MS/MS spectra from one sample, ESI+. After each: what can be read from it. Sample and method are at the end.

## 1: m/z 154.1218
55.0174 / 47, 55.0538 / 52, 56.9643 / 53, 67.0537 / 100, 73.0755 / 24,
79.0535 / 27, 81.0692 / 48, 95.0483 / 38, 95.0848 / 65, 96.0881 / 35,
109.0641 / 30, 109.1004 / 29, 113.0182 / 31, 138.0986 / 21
Composition C9H16NO+; not identified further. Confidence 0.99. Observed at 421 s.
Peak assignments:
  109.1004: C8H13+ loss of CH3NO
  109.0641: C7H9O+ loss of C2H7N
  95.0848: C7H11+ loss of C2H5NO
  95.0483: C6H7O+ loss of C3H9N
  81.0692: C6H9+ loss of C3H7NO
  79.0535: C6H7+ loss of C3H9NO
  67.0537: C5H7+ loss of C4H9NO
  55.0538: C4H7+ loss of C5H9NO
  55.0174: C3H3O+ loss of C6H13N
Ranked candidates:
  0.10 gabapentin, NCC1(CC(=O)O)CCCCC1 as [M+H-H2O]+
  0.04 Gabapentin-lactam, O=C1CC2(CCCCC2)CN1 as [M+H]+
  0.04 1-azaspiro[4.5]decan-2-one, O=C1CCC2(CCCCC2)N1 as [M+H]+
  0.82 other

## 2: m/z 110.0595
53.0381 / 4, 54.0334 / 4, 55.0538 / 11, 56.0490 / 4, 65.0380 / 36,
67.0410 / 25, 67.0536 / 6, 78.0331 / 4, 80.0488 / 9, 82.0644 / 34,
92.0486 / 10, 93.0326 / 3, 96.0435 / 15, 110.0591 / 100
Composition C6H8NO+; not identified further. Confidence 1.00. Observed at 417 s.
Peak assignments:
  110.0591: precursor
  96.0435: C5H6NO+ loss of CH2
  93.0326: C6H5O+ loss of NH3
  92.0486: C6H6N+ loss of H2O
  82.0644: C5H8N+ loss of CO
  80.0488: C5H6N+ loss of CH2O
  78.0331: C5H4N+ loss of CH4O
  67.0536: C5H7+ loss of HNCO
  65.0380: C5H5+ loss of CH3NO
  56.0490: C3H6N+ loss of C3H2O
  55.0538: C4H7+ loss of C2HNO
  54.0334: C3H4N+ loss of C3H4O
  53.0381: C4H5+ loss of C2H3NO

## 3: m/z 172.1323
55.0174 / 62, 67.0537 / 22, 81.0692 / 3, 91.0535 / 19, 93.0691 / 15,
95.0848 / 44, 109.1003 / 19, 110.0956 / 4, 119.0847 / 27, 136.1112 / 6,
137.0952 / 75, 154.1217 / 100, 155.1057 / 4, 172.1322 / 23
Putatively gabapentin (C9H17NO2, [M+H]+): OC(=O)CC1(CN)CCCCC1. Observed at 418 s.
Peak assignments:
  172.1322: precursor
  155.1057: C9H15O2+ loss of NH3
  154.1217: C9H16NO+ loss of H2O
  137.0952: C9H13O+ loss of H2O + NH3
  136.1112: C9H14N+ loss of 2 H2O
  119.0847: C9H11+ loss of 2 H2O + NH3
  110.0956: C7H12N+ loss of C2H6O2
  109.1003: C8H13+ loss of CH5NO2
  95.0848: C7H11+ loss of C2H7NO2
  93.0691: C7H9+ loss of C2H9NO2
  91.0535: C7H7+ loss of C2H11NO2
  81.0692: C6H9+ loss of C3H9NO2
  67.0537: C5H7+ loss of C4H11NO2
  55.0174: C3H3O+ loss of C6H15NO

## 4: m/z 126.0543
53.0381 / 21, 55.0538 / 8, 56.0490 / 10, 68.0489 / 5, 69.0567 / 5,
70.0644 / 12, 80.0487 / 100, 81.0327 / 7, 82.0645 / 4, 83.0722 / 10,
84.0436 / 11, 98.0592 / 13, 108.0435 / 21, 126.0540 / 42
Composition C6H8NO2+; not identified further. May be an in-source fragment. Confidence 1.00. Observed at 420 s.
Peak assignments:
  126.0540: precursor
  108.0435: C6H6NO+ loss of H2O
  98.0592: C5H8NO+ loss of CO
  84.0436: C4H6NO+ loss of C2H2O
  82.0645: C5H8N+ loss of CO2
  81.0327: C5H5O+ loss of CH3NO
  80.0487: C5H6N+ loss of CH2O2
  70.0644: C4H8N+ loss of C2O2
  68.0489: C4H6N+ loss of C2H2O2
  56.0490: C3H6N+ loss of C3H2O2
  55.0538: C4H7+ loss of C2HNO2
  53.0381: C4H5+ loss of C2H3NO2

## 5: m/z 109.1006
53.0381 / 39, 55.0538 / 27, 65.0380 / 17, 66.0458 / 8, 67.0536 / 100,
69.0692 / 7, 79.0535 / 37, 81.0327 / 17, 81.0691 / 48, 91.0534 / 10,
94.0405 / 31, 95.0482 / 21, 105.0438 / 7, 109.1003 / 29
Composition C8H13+; not identified further. May be an in-source fragment. Confidence 0.99. Observed at 420 s.
Peak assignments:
  109.1003: precursor
  81.0691: C6H9+ loss of C2H4
  79.0535: C6H7+ loss of C2H6
  69.0692: C5H9+ loss of C3H4
  67.0536: C5H7+ loss of C3H6
  65.0380: C5H5+ loss of C3H8
  55.0538: C4H7+ loss of C4H6
  53.0381: C4H5+ loss of C4H8

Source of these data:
Species: Homo sapiens
MS platform: Orbitrap Fusion Lumos
Material: plasma (NIST RM 8231 suite)
Group: suite 2 material A
Extract: cold ethanol protein precipitation
Method: C18 HSS T3, positive mode
Project: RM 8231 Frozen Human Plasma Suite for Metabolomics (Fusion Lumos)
